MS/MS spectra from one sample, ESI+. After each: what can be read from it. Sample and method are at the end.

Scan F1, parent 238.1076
dominant [over 50%] | 89.0598 [C4H9O2+],192.1023 [C11H14NO2+ (loss of CH2O2)]
intermediate [10 to 50%] | 133.0863 [C6H13O3+],132.0811 [C9H10N+],193.1341
minor [up to 10%] | 238.1075 [C12H16NO4+ (precursor)],193.1059,134.0968 [C9H12N+],197.1289,121.1014,177.1127
What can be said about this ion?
Ion C12H16NO4+, likely [M+H]+ of C12H15NO4; structure open. Likely class: Carboxylic acids and derivatives. tR 60 s.
Chance of each structure for C12H15NO4 [M+H]+: 2-[(2-methoxyacetyl)amino]-3-phenylpropanoic acid, COCC(=O)NC(Cc1ccccc1)C(=O)O: 0.30; 2-(2-carboxyethylamino)-3-phenylpropanoic acid, O=C(O)CCNC(Cc1ccccc1)C(=O)O (in silico): 0.03; other: 0.67

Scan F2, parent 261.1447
dominant [over 50%] | 197.1291 [C10H17N2O2+ (loss of CH2O2 + H2O)],86.0966 [C5H12N+],132.1023 [C6H14NO2+],243.1342 [C11H19N2O4+ (loss of H2O)],84.0446 [C4H6NO+]
intermediate [10 to 50%] | 70.0655 [C4H8N+],129.0661 [C5H9N2O2+],198.1324,229.0686,102.0552 [C4H8NO2+]
minor [up to 10%] | 127.0758 [C7H11O2+],141.0662 [C6H9N2O2+],244.1377,95.0605 [C5H7N2+],91.8915,116.0709 [C5H10NO2+],214.1440,144.0660 [C6H10NO3+],84.0811 [C5H10N+],133.1058,244.0975,225.1235 [C11H17N2O3+ (loss of 2 H2O)]
Identity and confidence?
Ion C11H21N2O5+, likely [M+H]+ of C11H20N2O5; structure open. Likely class: Carboxylic acids and derivatives. tR 47 s.
Chance of each structure for C11H20N2O5 [M+H]+: glutamylisoleucine, CCC(C)C(NC(=O)C(N)CCC(=O)O)C(=O)O: 0.43; Glu-Leu, CC(C)CC(NC(=O)C(N)CCC(=O)O)C(=O)O: 0.03; gamma-Glu-Ile, CCC(C)C(NC(=O)CCC(N)C(=O)O)C(=O)O: 0.03; other: 0.51

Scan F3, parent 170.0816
dominant [over 50%] | 170.0814 [C8H12NO3+ (precursor)],124.0760 [C7H10NO+ (loss of CH2O2)],110.0602 [C6H8NO+ (loss of C2H4O2)],152.0708 [C8H10NO2+ (loss of H2O)]
intermediate [10 to 50%] | 109.0650 [C7H9O+ (loss of CH3NO2)],100.1122,81.0701 [C6H9+ (loss of C2H3NO3)],111.0442 [C6H7O2+ (loss of C2H5NO)],123.0806,141.0913,111.0807 [C7H11O+ (loss of CHNO2)],89.0711,95.0856 [C7H11+ (loss of CHNO3)],96.0808 [C6H10N+ (loss of C2H2O3)]
minor [up to 10%] | 97.0650 [C6H9O+ (loss of C2H3NO2)],125.0601 [C7H9O2+ (loss of CH3NO)],88.9526,93.0700 [C7H9+ (loss of CH3NO3)],125.0795,107.0857,55.0547 [C4H7+],79.0545 [C6H7+ (loss of C2H5NO3)]
Which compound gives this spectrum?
Ion formula C8H12NO3+; adduct and structure open. tR 53 s.

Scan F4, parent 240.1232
dominant [over 50%] | 223.0967 [C12H15O4+ (loss of NH3)],240.1231 [C12H18NO4+ (precursor)],123.0443 [C7H7O2+],194.1182 [C11H16NO2+ (loss of CH2O2)],207.0656
intermediate [10 to 50%] | 89.0598 [C4H9O2+],165.0548 [C9H9O3+ (loss of C3H9NO)],161.0599 [C10H9O2+ (loss of C2H9NO2)],73.0288 [C3H5O2+],195.1230,159.0806 [C11H11O+ (loss of CH7NO3)],194.0817 [C10H12NO3+ (loss of C2H6O)],163.0753 [C10H11O2+ (loss of C2H7NO2)],176.1074 [C11H14NO+ (loss of CH2O2 + H2O)],222.1128 [C12H16NO3+ (loss of H2O)],95.0493 [C6H7O+],70.0655 [C4H8N+],181.0500 [C9H9O4+ (loss of C3H9N)],98.0602 [C5H8NO+],133.0863 [C6H13O3+],177.0915 [C11H13O2+ (loss of CH5NO2)],222.0761
Identity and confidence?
Ion formula C12H18NO4+; adduct and structure open. tR 55 s.

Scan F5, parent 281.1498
dominant [over 50%] | 281.1497 [C14H21N2O4+ (precursor)],136.0761 [C8H10NO+]
intermediate [10 to 50%] | 235.1443 [C13H19N2O2+ (loss of CH2O2)],137.0794,72.0811 [C4H10N+],116.0709 [C5H10NO2+],120.0810 [C8H10N+],241.0643
minor [up to 10%] | 195.0591,117.0742,134.0604 [C8H8NO+],234.1128 [C13H16NO3+ (loss of CH5NO)],60.0813 [C3H10N+],262.1076,195.1134 [C10H15N2O2+ (loss of C4H6O2)],70.0655 [C4H8N+],99.0442 [C5H7O2+],84.0809 [C5H10N+],91.0543 [C7H7+],119.0494 [C8H7O+],237.0695,236.1481
Annotation?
Ion formula C14H21N2O4+; adduct and structure open. tR 40 s.
Chance of each structure for C14H21N2O4 [M]+: C[N+](C)(C)CC(=O)NC(Cc1ccc(O)cc1)C(=O)O: 0.30; other: 0.70

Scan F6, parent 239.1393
dominant [over 50%] | 239.1391 [C12H19N2O3+ (precursor)],89.0598,193.1341 [C11H17N2O+ (loss of CH2O2)],192.1023 [C11H14NO2+ (loss of CH5NO)]
intermediate [10 to 50%] | 132.0811 [C9H10N+],133.0863,193.1059,134.0968 [C9H12N+],121.1014 [C9H13+],99.0442 [C5H7O2+]
minor [up to 10%] | 93.0700 [C7H9+],197.1292 [C10H17N2O2+ (loss of C2H2O)],194.1374,163.0755 [C10H11O2+ (loss of C2H8N2O)],195.1230,84.0809 [C5H10N+],222.1129 [C12H16NO3+ (loss of NH3)],222.1238,221.1286 [C12H17N2O2+ (loss of H2O)],73.0288 [C3H5O2+],135.0808 [C9H11O+],181.0496
Identity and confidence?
Ion formula C12H19N2O3+; adduct and structure open. tR 59 s.

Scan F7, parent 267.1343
dominant [over 50%] | 267.1340 [C13H19N2O4+ (precursor)],96.0445 [C5H6NO+]
intermediate [10 to 50%] | 88.0394 [C3H6NO2+],90.0550 [C3H8NO2+],164.0707 [C9H10NO2+]
minor [up to 10%] | 250.1440,153.0410,168.0655 [C8H10NO3+ (loss of C5H9NO)],186.0764 [C8H12NO4+ (loss of C5H7N)],221.1286 [C12H17N2O2+ (loss of CH2O2)],250.1071 [C13H16NO4+ (loss of NH3)],220.1331,249.1235 [C13H17N2O3+ (loss of H2O)],122.0715,138.0551 [C7H8NO2+],84.0809 [C5H10N+],85.0650 [C5H9O+],87.0441 [C4H7O2+],206.1178 [C12H16NO2+ (loss of CH3NO2)],73.0287 [C3H5O2+],122.0603 [C7H8NO+],55.0547 [C4H7+]
Identity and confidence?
Ion C13H19N2O4+, likely [M+H]+ of C13H18N2O4; structure open. tR 45 s.

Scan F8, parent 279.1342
dominant [over 50%] | 116.0709 [C5H10NO2+ (piece *N1CCCC1C(=O)O)],136.0761 [C8H10NO+ tyrosine immonium]
intermediate [10 to 50%] | 279.1341 [C14H19N2O4+ (precursor)],70.0655 [C4H8N+ pyrrolinium (proline/pyrrolidine immonium)]
minor [up to 10%] | 137.0794,117.0742,119.0494 [C8H7O+],114.0552 [C5H8NO2+ (piece *N1CCCC1C(=O)O)],262.1076 [C14H16NO4+ (loss of NH3)],147.0443 [C9H7O2+],91.0543 [C7H7+ benzyl/tropylium]
What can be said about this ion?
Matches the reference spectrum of tyrosyl-proline. Formula C14H18N2O4, ion [M+H]+, structure NC(Cc1ccc(O)cc1)C(=O)N1CCCC1C(=O)O. No standard was run, so an isomer is possible. tR 42 s.

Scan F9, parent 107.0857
dominant [over 50%] | 91.0543 [C7H7+ (loss of CH4)],107.0857 [C8H11+ (precursor)],79.0545 [C6H7+ (loss of C2H4)]
intermediate [10 to 50%] | 105.0701
minor [up to 10%] | 80.0497,65.0390 [C5H5+ (loss of C3H6)],67.0546 [C5H7+ (loss of C3H4)],92.0577,80.0578,95.0492
Annotation?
Ion formula C8H11+; adduct and structure open. tR 58 s.
Chance of each structure for C8H12O [M+H-H2O]+: 2,5-dimethylcyclohexa-2,4-dien-1-ol, CC1=CC=C(C)C(O)C1: 0.07; 1,5-dimethylcyclohexa-2,4-dien-1-ol, CC1=CC=CC(C)(O)C1: 0.06; 1,4-dimethylcyclohexa-2,4-dien-1-ol, CC1=CCC(C)(O)C=C1: 0.05; other: 0.82

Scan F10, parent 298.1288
dominant [over 50%] | 280.1182 [C14H18NO5+ (loss of H2O)],234.1127 [C13H16NO3+ (loss of CH2O2 + H2O)]
intermediate [10 to 50%] | 262.1077 [C14H16NO4+ (loss of 2 H2O)],120.0811 [C8H10N+],281.1219,132.0812 [C9H10N+],131.0581,235.1162,252.1234 [C13H18NO4+ (loss of CH2O2)],166.0865 [C9H12NO2+],144.0811 [C10H10N+]
minor [up to 10%] | 216.1023 [C13H14NO2+ (loss of CH6O4)],156.0809 [C11H10N+],91.0543 [C7H7+],198.0918 [C13H12NO+],87.0316,130.0654 [C9H8N+],263.1111,244.0971 [C14H14NO3+ (loss of 3 H2O)],178.0867 [C10H12NO2+],162.0914 [C10H12NO+],70.0655
Identity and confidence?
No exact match. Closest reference: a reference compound, O=CC(NC(Cc1ccccc1)C(=O)O)C(O)C(O)C(O)CO ([M+H]+ 328.1391), shifted by -30.0106 (-CH2O). Ion C14H20NO6+, neutral C14H19NO6. The scaffold is a hypothesis. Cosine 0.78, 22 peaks. tR 46 s.

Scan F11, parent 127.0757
dominant [over 50%] | 85.0286 [C4H5O2+ (loss of C3H6)],81.0701 [C6H9+ (loss of CH2O2)]
intermediate [10 to 50%] | 127.0758 [C7H11O2+ (precursor)],100.0245,81.0337 [C5H5O+ (loss of C2H6O)],82.0654,84.9599,109.0286,105.0035,79.0545 [C6H7+ (loss of CH4O2)],109.0650 [C7H9O+ (loss of H2O)],108.0446,85.0650 [C5H9O+ (loss of C2H2O)],57.0340 [C3H5O+ (loss of C4H6O)],71.0495 [C4H7O+ (loss of C3H4O)]
minor [up to 10%] | 83.0494 [C5H7O+ (loss of C2H4O)],86.9929,82.0140,67.0546 [C5H7+ (loss of C2H4O2)],100.0758,55.0548 [C4H7+ (loss of C3H4O2)],110.0090
What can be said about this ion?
Ion formula C7H11O2+; adduct and structure open. tR 41 s.

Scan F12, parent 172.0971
dominant [over 50%] | 102.0551 [C4H8NO2+ (loss of C4H6O)],71.0495 [C4H7O+]
intermediate [10 to 50%] | 74.0604 [C3H8NO+ (loss of C5H6O2)],154.0865 [C8H12NO2+ (loss of H2O)]
minor [up to 10%] | 172.0970 [C8H14NO3+ (precursor)],100.1122 [C6H14N+ (loss of C2O3)],85.0286 [C4H5O2+ (loss of C4H9NO)],144.1023 [C7H14NO2+ (loss of CO)],103.0584,56.0500 [C3H6N+],137.0602 [C8H9O2+ (loss of H2O + NH3)],148.9774,81.0701,111.0807,72.0529,97.0649,127.0756,130.9670
Annotation?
Ion C8H14NO3+, likely [M+H]+ of C8H13NO3; structure open. tR 49 s.
Chance of each structure for C8H13NO3 [M+H]+: C4-homoserine lactone, CCCC(=O)NC1CCOC1=O: 0.47; CCCC(=O)N1CCC(O)C1=O (in silico): 0.06; CCCC(=O)NC1C(=O)OC1C (in silico): 0.04; N-[(2R)-1,4-dioxobutan-2-yl]butanamide, CCCC(=O)NC(C=O)CC=O: 0.04; other: 0.39

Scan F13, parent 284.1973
dominant [over 50%] | 266.1866 [C14H24N3O2+ (loss of H2O)],284.1971 [C14H26N3O3+ (precursor)]
intermediate [10 to 50%] | 124.0872 [C6H10N3+],142.0978 [C6H12N3O+],125.0712 [C6H9N2O+],107.0605 [C6H7N2+],248.1761 [C14H22N3O+ (loss of 2 H2O)],81.0449 [C4H5N2+],56.0500 [C3H6N+],156.0770 [C6H10N3O2+],267.1897
minor [up to 10%] | 95.0604 [C5H7N2+],89.0598,70.0655 [C4H8N+],84.0809 [C5H10N+],249.0876,110.0715 [C5H8N3+],59.0496 [C3H7O+],239.1494,154.0500 [C7H8NO3+],140.0711 [C7H10NO2+],97.0285 [C5H5O2+]
Annotation?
Ion C14H26N3O3+, likely [M+H]+ of C14H25N3O3; structure open. tR 51 s.
Chance of each structure for C14H25N3O3 [M+H]+: CCCCCC(O)CC(=O)NC(CO)Cc1cnc[nH]1 (in silico): 0.06; O=C(CCCCCCCO)NC(CO)Cc1cnc[nH]1 (in silico): 0.03; CCC(O)CCCCC(=O)NC(CO)Cc1cnc[nH]1 (in silico): 0.03; other: 0.88

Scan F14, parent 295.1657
dominant [over 50%] | 295.1656 [C15H23N2O4+ (precursor)]
intermediate [10 to 50%] | 130.0867 [C6H12NO2+],84.0810 [C5H10N+],96.0445 [C5H6NO+]
minor [up to 10%] | 86.0966 [C5H12N+],200.1287 [C10H18NO3+ (loss of C5H5NO)],225.1237 [C11H17N2O3+ (loss of C4H6O)],88.0758 [C4H10NO+],138.1282 [C9H16N+],154.1229 [C9H16NO+],71.0495 [C4H7O+],85.0650 [C5H9O+],131.0898,251.1144,182.1181 [C10H16NO2+],102.0915 [C5H12NO+],85.0843,180.1022 [C10H14NO2+],276.1448,67.0546
Identity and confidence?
Ion formula C15H23N2O4+; adduct and structure open. tR 44 s.

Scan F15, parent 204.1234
dominant [over 50%] | 141.0914 [C8H13O2+ (loss of CH5NO2)],169.0861 [C9H13O3+ (loss of H2O + NH3)]
intermediate [10 to 50%] | 81.0701 [C6H9+],109.0650 [C7H9O+ (loss of C2H9NO3)],187.0968 [C9H15O4+ (loss of NH3)],127.0756 [C7H11O2+ (loss of C2H7NO2)],123.0807 [C8H11O+ (loss of CH7NO3)],99.0805 [C6H11O+],151.0756 [C9H11O2+ (loss of 2 H2O + NH3)]
minor [up to 10%] | 142.0946,170.0894,95.0856 [C7H11+],97.0648 [C6H9O+],169.0499,188.0999,126.0552,186.1129 [C9H16NO3+ (loss of H2O)],204.1223 [C9H18NO4+ (precursor)],138.0554,188.0710,110.0684,158.1177
Annotation?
Ion C9H18NO4+, likely [M+NH4]+ of C9H14O4; structure open. tR 53 s.

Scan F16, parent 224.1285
dominant [over 50%] | 224.1283 [C12H18NO3+ (precursor)],165.0549 [C9H9O3+ (loss of C3H9N)]
intermediate [10 to 50%] | 93.0700 [C7H9+],121.0651 [C8H9O+],58.0656 [C3H8N+],79.0545 [C6H7+]
minor [up to 10%] | 60.0812 [C3H10N+],178.1230 [C11H16NO+ (loss of CH2O2)],126.0554 [C6H8NO2+ (loss of C6H10O)],206.0814,200.9727,162.0551 [C9H8NO2+ (loss of C3H10O)],123.0442 [C7H7O2+],155.9749,165.1024,161.0598 [C10H9O2+ (loss of C2H9NO)],91.0543 [C7H7+],95.0492 [C6H7O+],119.0494 [C8H7O+],95.0856 [C7H11+],179.0704 [C10H11O3+ (loss of C2H7N)],160.1123 [C11H14N+ (loss of CH2O2 + H2O)]
Identity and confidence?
Ion formula C12H18NO3+; adduct and structure open. tR 53 s.

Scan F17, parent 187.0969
dominant [over 50%] | 141.0913 [C8H13O2+ (loss of CH2O2)],81.0701 [C6H9+]
intermediate [10 to 50%] | 99.0805 [C6H11O+ (loss of C3H4O3)],109.0650 [C7H9O+ (loss of C2H6O3)],123.0806 [C8H11O+ (loss of CH2O2 + H2O)],127.0756 [C7H11O2+ (loss of C2H4O2)],169.0861 [C9H13O3+ (loss of H2O)],95.0856 [C7H11+ (loss of C2H4O4)],151.0755 [C9H11O2+ (loss of 2 H2O)]
minor [up to 10%] | 142.0946,97.0649 [C6H9O+ (loss of C3H6O3)],79.0544 [C6H7+],111.0442 [C6H7O2+ (loss of C3H8O2)],99.0440 [C5H7O2+ (loss of C4H8O2)],140.1436,82.0734,142.0867,71.0495,100.0839
What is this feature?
Ion formula C9H15O4+; adduct and structure open. tR 54 s.

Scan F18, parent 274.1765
dominant [over 50%] | 129.1026 [C6H13N2O+]
intermediate [10 to 50%] | 72.0811 [C4H10N+],157.0974 [C7H13N2O2+]
minor [up to 10%] | 118.0865 [C5H12NO2+],130.1059,126.0223,107.0493 [C7H7O+],130.1230 [C7H16NO+]
Best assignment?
Ion C12H24N3O4+, likely [M+H]+ of C12H23N3O4; structure open. tR 51 s.
Chance of each structure for C12H23N3O4 [M+H]+: Gly-Val-Val, CC(C)C(NC(=O)C(NC(=O)CN)C(C)C)C(=O)O: 0.45; Val-Gly-Val, CC(C)C(N)C(=O)NCC(=O)NC(C(=O)O)C(C)C: 0.05; other: 0.50

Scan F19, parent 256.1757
dominant [over 50%] | 89.0598 [C4H9O2+ (piece *CCOCCO)],133.0862 [C6H13O3+ (piece *CCOCCOCCO)],239.1491 [C10H23O6+ (loss of NH3)]
minor [up to 10%] | 177.1124 [C8H17O4+ (piece *CCOCCOCCOCCO)],240.1514,151.0967 [C6H15O4+ (piece *OCCOCCOCCO)],90.0631,195.1232,134.0895
What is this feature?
Best structure, with high confidence: pentaethylene glycol, OCCOCCOCCOCCOCCO (C10H22O6, [M+NH4]+). tR 61 s.
Chance of each structure for C10H22O6 [M+NH4]+: pentaethylene glycol, OCCOCCOCCOCCOCCO: 0.91; other: 0.09

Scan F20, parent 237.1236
dominant [over 50%] | 175.1234 [C11H15N2+ (loss of CH2O3)],148.1124 [C10H14N+ (loss of C2H3NO3)]
intermediate [10 to 50%] | 158.0967 [C11H12N+ (loss of CH5NO3)],192.0661 [C10H10NO3+ (loss of C2H7N)],84.0810 [C5H10N+],94.0653 [C6H8N+],149.1157,176.1267,237.1228 [C12H17N2O3+ (precursor)]
minor [up to 10%] | 132.0482,176.1073 [C11H14NO+ (loss of CH3NO2)],192.0772,82.0654 [C5H8N+],219.1130 [C12H15N2O2+ (loss of H2O)],134.0966 [C9H12N+],192.1022 [C11H14NO2+ (loss of CH3NO)],220.1334,120.0811,87.0443,123.0919,163.1232,174.0585
What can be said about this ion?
Ion formula C12H17N2O3+; adduct and structure open. tR 49 s.
Chance of each structure for C12H18N2O4 [M+H-H2O]+: pyrraline, NC(CCCCn1c(C=O)ccc1CO)C(=O)O: 0.25; other: 0.75

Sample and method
Sample origin: Homo sapiens
Instrument: Q Exactive
Study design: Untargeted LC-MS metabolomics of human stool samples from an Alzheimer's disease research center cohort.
Material: stool
Study: U19 Stanford ADRC Samples
Accession: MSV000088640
